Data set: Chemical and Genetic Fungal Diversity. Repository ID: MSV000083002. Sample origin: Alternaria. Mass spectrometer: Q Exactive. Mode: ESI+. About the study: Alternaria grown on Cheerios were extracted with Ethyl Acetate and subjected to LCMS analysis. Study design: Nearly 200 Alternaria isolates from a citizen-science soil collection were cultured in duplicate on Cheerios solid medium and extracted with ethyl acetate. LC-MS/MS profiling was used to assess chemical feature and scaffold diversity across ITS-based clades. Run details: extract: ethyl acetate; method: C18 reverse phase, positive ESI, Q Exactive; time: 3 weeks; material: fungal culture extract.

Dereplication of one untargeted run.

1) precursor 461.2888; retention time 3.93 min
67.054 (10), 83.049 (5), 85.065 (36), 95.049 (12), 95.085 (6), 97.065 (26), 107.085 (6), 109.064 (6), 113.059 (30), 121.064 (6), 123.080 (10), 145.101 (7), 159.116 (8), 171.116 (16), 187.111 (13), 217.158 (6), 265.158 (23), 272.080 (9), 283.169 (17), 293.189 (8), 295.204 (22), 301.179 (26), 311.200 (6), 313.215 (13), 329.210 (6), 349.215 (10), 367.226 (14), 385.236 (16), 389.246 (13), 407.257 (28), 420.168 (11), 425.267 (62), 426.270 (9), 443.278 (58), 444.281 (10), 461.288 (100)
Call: Composition C27H41O6+; not identified further. Confidence 1.00.
Assigned peaks: 461.288 C27H41O6+ precursor; 443.278 C27H39O5+ loss of H2O; 425.267 C27H37O4+ loss of 2 H2O; 407.257 C27H35O3+ loss of 3 H2O; 389.246 C27H33O2+ loss of H8O4; 385.236 C24H33O4+ loss of C3H8O2; 367.226 C24H31O3+ loss of C3H10O3; 349.215 C24H29O2+; 329.210 C21H29O3+; 313.215 C21H29O2+; 311.200 C21H27O2+; 301.179 C19H25O3+; 295.204 C21H27O+; 283.169 C19H23O2+; 217.158 C15H21O+; 187.111 C13H15O+; 171.116 C13H15+; 159.116 C12H15+; 145.101 C11H13+; 123.080 C8H11O+; 121.064 C8H9O+; 113.059 C6H9O2+; 109.064 C7H9O+; 107.085 C8H11+; 97.065 C6H9O+; 95.085 C7H11+; 95.049 C6H7O+; 85.065 C5H9O+; 83.049 C5H7O+; 67.054 C5H7+

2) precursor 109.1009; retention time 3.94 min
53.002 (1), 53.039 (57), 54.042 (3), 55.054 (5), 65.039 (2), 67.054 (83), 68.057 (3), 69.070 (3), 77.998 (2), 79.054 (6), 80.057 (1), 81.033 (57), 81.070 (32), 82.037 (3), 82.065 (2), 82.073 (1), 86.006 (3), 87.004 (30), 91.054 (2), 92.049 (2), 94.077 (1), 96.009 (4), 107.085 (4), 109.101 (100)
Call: Composition C8H13+; not identified further. Confidence 1.00.
Assigned peaks: 109.101 C8H13+ precursor; 81.070 C6H9+ loss of C2H4; 79.054 C6H7+ loss of C2H6; 67.054 C5H7+ loss of C3H6; 55.054 C4H7+ loss of C4H6; 53.039 C4H5+ loss of C4H8

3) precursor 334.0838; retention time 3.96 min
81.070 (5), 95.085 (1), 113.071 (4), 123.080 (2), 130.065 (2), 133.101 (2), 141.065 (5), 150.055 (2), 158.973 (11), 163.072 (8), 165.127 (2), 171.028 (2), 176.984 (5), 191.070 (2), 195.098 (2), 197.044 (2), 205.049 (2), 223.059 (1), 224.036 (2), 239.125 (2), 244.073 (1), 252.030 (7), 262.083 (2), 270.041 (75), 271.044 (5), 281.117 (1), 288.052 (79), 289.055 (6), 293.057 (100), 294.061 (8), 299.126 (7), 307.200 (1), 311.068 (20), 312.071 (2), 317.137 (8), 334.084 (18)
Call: Unassigned.

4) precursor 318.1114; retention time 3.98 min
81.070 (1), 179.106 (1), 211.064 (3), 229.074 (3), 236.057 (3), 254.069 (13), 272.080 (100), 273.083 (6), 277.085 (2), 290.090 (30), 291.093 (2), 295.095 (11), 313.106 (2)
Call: Unknown.

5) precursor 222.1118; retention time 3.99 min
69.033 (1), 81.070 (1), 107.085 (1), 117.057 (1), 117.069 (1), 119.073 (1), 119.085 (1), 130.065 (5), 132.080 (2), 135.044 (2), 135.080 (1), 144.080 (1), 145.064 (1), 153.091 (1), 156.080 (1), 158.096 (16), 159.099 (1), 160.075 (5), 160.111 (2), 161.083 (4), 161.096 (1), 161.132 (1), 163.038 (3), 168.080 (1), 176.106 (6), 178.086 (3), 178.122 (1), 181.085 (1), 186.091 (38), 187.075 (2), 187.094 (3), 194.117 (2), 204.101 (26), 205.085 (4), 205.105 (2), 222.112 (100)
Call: Likely formula C12H15NO3 ([M+H]+, ion C12H16NO3+). Confidence 0.76.
Assigned peaks: 222.112 C12H16NO3+ precursor; 205.085 C12H13O3+ loss of NH3; 204.101 C12H14NO2+ loss of H2O; 194.117 C11H16NO2+ loss of CO; 187.075 C12H11O2+ loss of H2O + NH3; 186.091 C12H12NO+ loss of 2 H2O; 178.086 C10H12NO2+ loss of C2H4O; 176.106 C11H14NO+ loss of CH2O2; 163.038 C9H7O3+ loss of C3H9N; 161.083 C10H11NO+•; 160.111 C11H14N+ loss of CH2O3; 160.075 C10H10NO+ loss of C2H6O2; 158.096 C11H12N+ loss of CH2O2 + H2O; 135.044 C8H7O2+ loss of C4H9NO; 132.080 C9H10N+ loss of C3H6O3; 130.065 C9H8N+ loss of C3H8O3

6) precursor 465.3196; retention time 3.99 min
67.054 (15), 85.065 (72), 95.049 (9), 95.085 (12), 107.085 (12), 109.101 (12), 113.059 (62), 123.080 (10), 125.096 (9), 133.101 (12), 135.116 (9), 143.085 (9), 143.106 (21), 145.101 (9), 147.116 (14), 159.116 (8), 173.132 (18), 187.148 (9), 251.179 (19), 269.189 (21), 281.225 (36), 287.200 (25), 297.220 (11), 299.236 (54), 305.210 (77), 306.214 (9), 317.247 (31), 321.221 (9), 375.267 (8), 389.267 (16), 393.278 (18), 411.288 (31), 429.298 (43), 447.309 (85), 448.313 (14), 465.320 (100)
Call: Composition C27H45O6+; not identified further. Confidence 1.00.
Assigned peaks: 465.320 C27H45O6+ precursor; 447.309 C27H43O5+ loss of H2O; 429.298 C27H41O4+ loss of 2 H2O; 411.288 C27H39O3+ loss of 3 H2O; 393.278 C27H37O2+ loss of H8O4; 389.267 C24H37O4+ loss of C3H8O2; 375.267 C27H35O+ loss of H10O5; 317.247 C21H33O2+; 305.210 C19H29O3+; 299.236 C21H31O+; 287.200 C19H27O2+; 251.179 C19H23+; 187.148 C14H19+; 173.132 C13H17+; 159.116 C12H15+; 147.116 C11H15+; 145.101 C11H13+; 143.106 C8H15O2+; 143.085 C11H11+; 135.116 C10H15+; 133.101 C10H13+; 125.096 C8H13O+; 123.080 C8H11O+; 113.059 C6H9O2+; 109.101 C8H13+; 107.085 C8H11+; 95.085 C7H11+; 95.049 C6H7O+; 85.065 C5H9O+; 67.054 C5H7+

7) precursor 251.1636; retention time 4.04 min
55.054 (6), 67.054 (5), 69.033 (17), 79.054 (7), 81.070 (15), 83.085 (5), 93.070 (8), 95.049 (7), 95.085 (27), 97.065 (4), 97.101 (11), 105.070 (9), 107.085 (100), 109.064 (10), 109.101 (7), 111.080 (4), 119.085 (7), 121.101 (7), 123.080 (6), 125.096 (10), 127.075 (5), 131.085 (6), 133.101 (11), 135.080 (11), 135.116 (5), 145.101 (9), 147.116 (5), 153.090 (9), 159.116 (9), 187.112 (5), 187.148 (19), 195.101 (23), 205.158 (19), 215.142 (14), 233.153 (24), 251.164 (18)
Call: Likely formula C15H22O3 ([M+H]+, ion C15H23O3+). Confidence 0.92.
Assigned peaks: 251.164 C15H23O3+ precursor; 233.153 C15H21O2+ loss of H2O; 215.142 C15H19O+ loss of 2 H2O; 205.158 C14H21O+ loss of CH2O2; 195.101 C11H15O3+ loss of C4H8; 187.148 C14H19+ loss of CH2O2 + H2O; 187.112 C13H15O+ loss of C2H8O2; 159.116 C12H15+ loss of C3H8O3; 153.090 C9H13O2+ loss of C6H10O; 147.116 C11H15+; 145.101 C11H13+; 135.116 C10H15+; 135.080 C9H11O+; 133.101 C10H13+; 131.085 C10H11+; 127.075 C7H11O2+; 125.096 C8H13O+; 123.080 C8H11O+; 121.101 C9H13+; 119.085 C9H11+; 111.080 C7H11O+; 109.101 C8H13+; 109.064 C7H9O+; 107.085 C8H11+; 105.070 C8H9+; 97.101 C7H13+; 97.065 C6H9O+; 95.085 C7H11+; 95.049 C6H7O+; 93.070 C7H9+; 83.085 C6H11+; 81.070 C6H9+; 79.054 C6H7+; 69.033 C4H5O+; 67.054 C5H7+; 55.054 C4H7+

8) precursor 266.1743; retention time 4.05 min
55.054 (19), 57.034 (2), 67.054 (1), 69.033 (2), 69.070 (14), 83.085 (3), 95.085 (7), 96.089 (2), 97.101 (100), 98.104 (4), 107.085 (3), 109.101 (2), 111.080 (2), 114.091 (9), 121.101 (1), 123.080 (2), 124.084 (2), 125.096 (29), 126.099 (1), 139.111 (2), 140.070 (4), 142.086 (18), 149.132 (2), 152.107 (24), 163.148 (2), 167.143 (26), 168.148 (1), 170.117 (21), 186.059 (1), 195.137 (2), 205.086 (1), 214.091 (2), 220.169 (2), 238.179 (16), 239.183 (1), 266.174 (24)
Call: Composition C15H24NO3+; not identified further. Confidence 0.99.
Assigned peaks: 266.174 C15H24NO3+ precursor; 238.179 C14H24NO2+ loss of CO; 170.117 C9H16NO2+ loss of C6H8O; 167.143 C11H19O+ loss of C4H5NO2; 152.107 C9H14NO+; 142.086 C7H12NO2+; 140.070 C7H10NO2+; 125.096 C8H13O+; 114.091 C6H12NO+; 97.101 C7H13+; 95.085 C7H11+; 69.070 C5H9+; 55.054 C4H7+

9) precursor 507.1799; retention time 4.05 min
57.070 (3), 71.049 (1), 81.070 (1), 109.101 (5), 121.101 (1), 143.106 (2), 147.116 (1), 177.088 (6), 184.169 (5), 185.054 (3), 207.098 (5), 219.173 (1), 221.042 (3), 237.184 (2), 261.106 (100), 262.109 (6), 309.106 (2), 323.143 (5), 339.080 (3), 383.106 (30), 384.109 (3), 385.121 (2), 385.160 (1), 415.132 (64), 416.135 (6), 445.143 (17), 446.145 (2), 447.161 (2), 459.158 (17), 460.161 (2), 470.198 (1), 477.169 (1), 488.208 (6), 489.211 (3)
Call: Unknown.

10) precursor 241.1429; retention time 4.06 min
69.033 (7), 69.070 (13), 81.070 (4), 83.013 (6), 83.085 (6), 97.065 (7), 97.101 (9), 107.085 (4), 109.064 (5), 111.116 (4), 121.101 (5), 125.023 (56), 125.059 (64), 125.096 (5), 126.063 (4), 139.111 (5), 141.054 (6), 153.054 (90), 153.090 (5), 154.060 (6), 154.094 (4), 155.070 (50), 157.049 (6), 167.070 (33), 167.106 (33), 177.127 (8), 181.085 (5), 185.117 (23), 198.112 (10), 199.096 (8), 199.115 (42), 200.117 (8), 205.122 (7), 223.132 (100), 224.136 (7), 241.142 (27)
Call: Likely formula C13H20O4 ([M+H]+, ion C13H21O4+). Confidence 1.00.
Assigned peaks: 241.142 C13H21O4+ precursor; 223.132 C13H19O3+ loss of H2O; 205.122 C13H17O2+ loss of 2 H2O; 199.096 C10H15O4+ loss of C3H6; 185.117 C10H17O3+ loss of C3H4O; 181.085 C10H13O3+ loss of C3H8O; 177.127 C12H17O+ loss of CH2O2 + H2O; 167.106 C10H15O2+ loss of C3H6O2; 167.070 C9H11O3+ loss of C4H10O; 157.049 C7H9O4+ loss of C6H12; 155.070 C8H11O3+ loss of C5H10O; 153.090 C9H13O2+ loss of C4H8O2; 153.054 C8H9O3+ loss of C5H12O; 141.054 C7H9O3+; 139.111 C9H15O+; 125.096 C8H13O+; 125.059 C7H9O2+; 125.023 C6H5O3+; 121.101 C9H13+; 109.064 C7H9O+; 107.085 C8H11+; 97.101 C7H13+; 97.065 C6H9O+; 83.085 C6H11+; 83.013 C4H3O2+; 81.070 C6H9+; 69.070 C5H9+; 69.033 C4H5O+

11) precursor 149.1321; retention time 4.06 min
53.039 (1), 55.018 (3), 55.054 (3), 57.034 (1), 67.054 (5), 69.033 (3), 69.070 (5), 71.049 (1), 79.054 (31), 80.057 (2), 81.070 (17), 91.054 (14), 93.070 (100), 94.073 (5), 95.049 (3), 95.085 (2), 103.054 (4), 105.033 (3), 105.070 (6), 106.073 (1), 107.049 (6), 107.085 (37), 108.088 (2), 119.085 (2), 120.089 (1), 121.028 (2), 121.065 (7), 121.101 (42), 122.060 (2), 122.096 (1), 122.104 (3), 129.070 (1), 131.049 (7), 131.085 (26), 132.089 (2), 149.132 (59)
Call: Composition C11H17+; not identified further. Confidence 1.00.
Assigned peaks: 149.132 C11H17+ precursor; 121.101 C9H13+ loss of C2H4; 107.085 C8H11+ loss of C3H6; 105.070 C8H9+ loss of C3H8; 93.070 C7H9+ loss of C4H8; 91.054 C7H7+ loss of C4H10; 81.070 C6H9+ loss of C5H8; 79.054 C6H7+ loss of C5H10; 69.070 C5H9+ loss of C6H8; 67.054 C5H7+ loss of C6H10

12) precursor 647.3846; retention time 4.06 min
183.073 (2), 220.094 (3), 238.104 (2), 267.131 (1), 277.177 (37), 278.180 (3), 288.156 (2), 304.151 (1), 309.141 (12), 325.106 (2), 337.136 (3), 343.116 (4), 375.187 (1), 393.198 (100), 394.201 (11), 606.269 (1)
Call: No annotation.

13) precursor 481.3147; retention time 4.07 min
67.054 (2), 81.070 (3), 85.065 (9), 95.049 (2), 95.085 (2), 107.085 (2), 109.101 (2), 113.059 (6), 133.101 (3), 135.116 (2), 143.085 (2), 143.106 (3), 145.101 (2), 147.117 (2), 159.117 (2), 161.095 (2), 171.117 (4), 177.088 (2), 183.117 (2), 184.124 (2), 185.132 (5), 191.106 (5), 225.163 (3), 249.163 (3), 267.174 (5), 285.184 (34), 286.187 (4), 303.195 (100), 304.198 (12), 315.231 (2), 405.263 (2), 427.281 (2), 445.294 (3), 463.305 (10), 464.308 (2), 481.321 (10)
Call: Likely formula C27H44O7 ([M+H]+, ion C27H45O7+). Confidence 0.91.
Assigned peaks: 463.305 C27H43O6+ loss of H2O; 303.195 C19H27O3+; 191.106 C12H15O2+; 185.132 C14H17+; 171.117 C13H15+; 113.059 C6H9O2+; 85.065 C5H9O+

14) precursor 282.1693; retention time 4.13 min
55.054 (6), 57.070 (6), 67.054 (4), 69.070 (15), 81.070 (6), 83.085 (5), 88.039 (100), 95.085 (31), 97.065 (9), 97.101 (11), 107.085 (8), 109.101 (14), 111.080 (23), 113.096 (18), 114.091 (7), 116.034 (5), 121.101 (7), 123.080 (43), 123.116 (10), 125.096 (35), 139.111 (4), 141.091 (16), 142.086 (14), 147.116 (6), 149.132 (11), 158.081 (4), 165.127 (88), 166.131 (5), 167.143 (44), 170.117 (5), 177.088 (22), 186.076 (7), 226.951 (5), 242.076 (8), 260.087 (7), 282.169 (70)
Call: Composition C15H24NO4+; not identified further. Class: Carboxylic acids and derivatives. Confidence 0.99.
Assigned peaks: 282.169 C15H24NO4+ precursor; 186.076 C8H12NO4+ loss of C7H12; 170.117 C9H16NO2+; 167.143 C11H19O+; 165.127 C11H17O+; 158.081 C7H12NO3+; 149.132 C11H17+; 147.116 C11H15+; 142.086 C7H12NO2+; 141.091 C8H13O2+; 139.111 C9H15O+; 125.096 C8H13O+; 123.116 C9H15+; 123.080 C8H11O+; 121.101 C9H13+; 116.034 C4H6NO3+; 114.091 C6H12NO+; 113.096 C7H13O+; 111.080 C7H11O+; 109.101 C8H13+; 107.085 C8H11+; 97.101 C7H13+; 97.065 C6H9O+; 95.085 C7H11+; 88.039 C3H6NO2+; 83.085 C6H11+; 81.070 C6H9+; 69.070 C5H9+; 67.054 C5H7+; 57.070 C4H9+; 55.054 C4H7+

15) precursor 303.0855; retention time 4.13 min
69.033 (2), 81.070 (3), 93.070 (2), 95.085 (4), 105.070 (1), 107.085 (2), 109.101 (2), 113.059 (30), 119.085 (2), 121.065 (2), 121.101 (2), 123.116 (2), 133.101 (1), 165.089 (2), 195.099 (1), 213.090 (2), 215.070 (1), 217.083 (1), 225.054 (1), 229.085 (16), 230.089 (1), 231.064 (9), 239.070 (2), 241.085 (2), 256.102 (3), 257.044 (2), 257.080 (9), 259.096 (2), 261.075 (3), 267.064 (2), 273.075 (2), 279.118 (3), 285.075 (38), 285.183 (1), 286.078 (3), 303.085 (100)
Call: Likely formula C16H14O6 ([M+H]+, ion C16H15O6+). Confidence 0.95.
Assigned peaks: 303.085 C16H15O6+ precursor; 285.075 C16H13O5+ loss of H2O; 273.075 C15H13O5+ loss of CH2O; 267.064 C16H11O4+ loss of 2 H2O; 261.075 C14H13O5+ loss of C2H2O; 259.096 C15H15O4+ loss of CO2; 257.080 C15H13O4+ loss of CH2O2; 257.044 C14H9O5+ loss of C2H6O; 241.085 C15H13O3+ loss of CH2O3; 239.070 C15H11O3+ loss of CH2O2 + H2O; 231.064 C13H11O4+ loss of C3H4O2; 229.085 C14H13O3+ loss of C2H2O3; 213.090 C14H13O2+ loss of C2H2O4; 121.065 C8H9O+; 119.085 C9H11+; 113.059 C6H9O2+; 107.085 C8H11+; 93.070 C7H9+; 81.070 C6H9+; 69.033 C4H5O+

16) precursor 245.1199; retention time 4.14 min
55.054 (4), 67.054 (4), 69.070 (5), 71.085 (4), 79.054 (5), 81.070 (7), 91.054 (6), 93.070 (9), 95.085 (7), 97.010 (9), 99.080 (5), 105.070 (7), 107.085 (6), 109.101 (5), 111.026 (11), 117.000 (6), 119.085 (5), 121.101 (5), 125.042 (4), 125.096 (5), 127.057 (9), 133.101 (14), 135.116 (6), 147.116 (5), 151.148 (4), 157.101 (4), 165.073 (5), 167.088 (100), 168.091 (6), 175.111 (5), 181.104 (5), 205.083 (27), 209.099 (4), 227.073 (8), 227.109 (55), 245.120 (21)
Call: Composition C12H21O3S+; not identified further. Confidence 0.99.
Assigned peaks: 245.120 C12H21O3S+ precursor; 227.109 C12H19O2S+ loss of H2O; 209.099 C12H17OS+ loss of 2 H2O; 181.104 C11H17S+ loss of CH2O2 + H2O; 175.111 C12H15O+ loss of H6O2S; 167.088 C10H15S+ loss of C2H6O3; 165.073 C10H13S+ loss of C2H8O3; 147.116 C11H15+ loss of CH6O3S; 135.116 C10H15+; 133.101 C10H13+; 127.057 C7H11S+; 125.096 C8H13O+; 121.101 C9H13+; 119.085 C9H11+; 117.000 C4H5O2S+; 111.026 C6H7S+; 109.101 C8H13+; 107.085 C8H11+; 105.070 C8H9+; 99.080 C6H11O+; 97.010 C5H5S+; 95.085 C7H11+; 93.070 C7H9+; 91.054 C7H7+; 81.070 C6H9+; 79.054 C6H7+; 71.085 C5H11+; 69.070 C5H9+

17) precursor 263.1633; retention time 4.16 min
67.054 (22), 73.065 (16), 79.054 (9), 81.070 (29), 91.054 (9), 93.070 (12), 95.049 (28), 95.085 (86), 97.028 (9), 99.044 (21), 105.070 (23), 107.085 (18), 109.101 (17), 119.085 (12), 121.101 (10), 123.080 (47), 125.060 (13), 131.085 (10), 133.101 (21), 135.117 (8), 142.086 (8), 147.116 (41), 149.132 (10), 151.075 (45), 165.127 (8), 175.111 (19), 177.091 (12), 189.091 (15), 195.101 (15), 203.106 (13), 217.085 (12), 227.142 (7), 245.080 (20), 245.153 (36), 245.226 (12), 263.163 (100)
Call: Composition C16H23O3+; not identified further. Confidence 1.00.
Ranked candidates for C16H24O4 [M+H-H2O]+: 0.28 CC1CCCC=CC2CC(O)CC2C(O)C=CC(=O)O1; 0.72 something else
Assigned peaks: 263.163 C16H23O3+ precursor; 245.153 C16H21O2+ loss of H2O; 227.142 C16H19O+ loss of 2 H2O; 203.106 C13H15O2+ loss of C3H8O; 195.101 C11H15O3+ loss of C5H8; 189.091 C12H13O2+ loss of C4H10O; 177.091 C11H13O2+ loss of C5H10O; 175.111 C12H15O+ loss of C4H8O2; 165.127 C11H17O+ loss of C5H6O2; 151.075 C9H11O2+; 149.132 C11H17+; 147.116 C11H15+; 135.117 C10H15+; 133.101 C10H13+; 131.085 C10H11+; 125.060 C7H9O2+; 123.080 C8H11O+; 121.101 C9H13+; 119.085 C9H11+; 109.101 C8H13+; 107.085 C8H11+; 105.070 C8H9+; 99.044 C5H7O2+; 97.028 C5H5O2+; 95.085 C7H11+; 95.049 C6H7O+; 93.070 C7H9+; 91.054 C7H7+; 81.070 C6H9+; 79.054 C6H7+; 73.065 C4H9O+; 67.054 C5H7+

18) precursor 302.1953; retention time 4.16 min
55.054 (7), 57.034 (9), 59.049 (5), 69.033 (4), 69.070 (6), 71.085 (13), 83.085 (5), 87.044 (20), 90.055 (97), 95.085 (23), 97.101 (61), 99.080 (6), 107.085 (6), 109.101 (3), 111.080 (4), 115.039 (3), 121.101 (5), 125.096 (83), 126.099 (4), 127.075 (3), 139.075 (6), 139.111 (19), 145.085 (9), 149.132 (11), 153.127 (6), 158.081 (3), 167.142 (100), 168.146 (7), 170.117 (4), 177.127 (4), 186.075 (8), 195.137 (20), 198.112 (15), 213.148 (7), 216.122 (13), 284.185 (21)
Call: Likely formula C15H27NO5 ([M+H]+, ion C15H28NO5+). Confidence 0.98.
Assigned peaks: 284.185 C15H26NO4+ loss of H2O; 216.122 C10H18NO4+ loss of C5H10O; 213.148 C12H21O3+ loss of C3H7NO2; 198.112 C10H16NO3+; 195.137 C12H19O2+; 186.075 C8H12NO4+; 177.127 C12H17O+; 167.142 C11H19O+; 153.127 C10H17O+; 149.132 C11H17+; 145.085 C7H13O3+; 139.111 C9H15O+; 139.075 C8H11O2+; 125.096 C8H13O+; 121.101 C9H13+; 111.080 C7H11O+; 107.085 C8H11+; 99.080 C6H11O+; 97.101 C7H13+; 95.085 C7H11+; 90.055 C3H8NO2+; 87.044 C4H7O2+; 83.085 C6H11+; 71.085 C5H11+; 69.070 C5H9+; 59.049 C3H7O+; 57.034 C3H5O+; 55.054 C4H7+
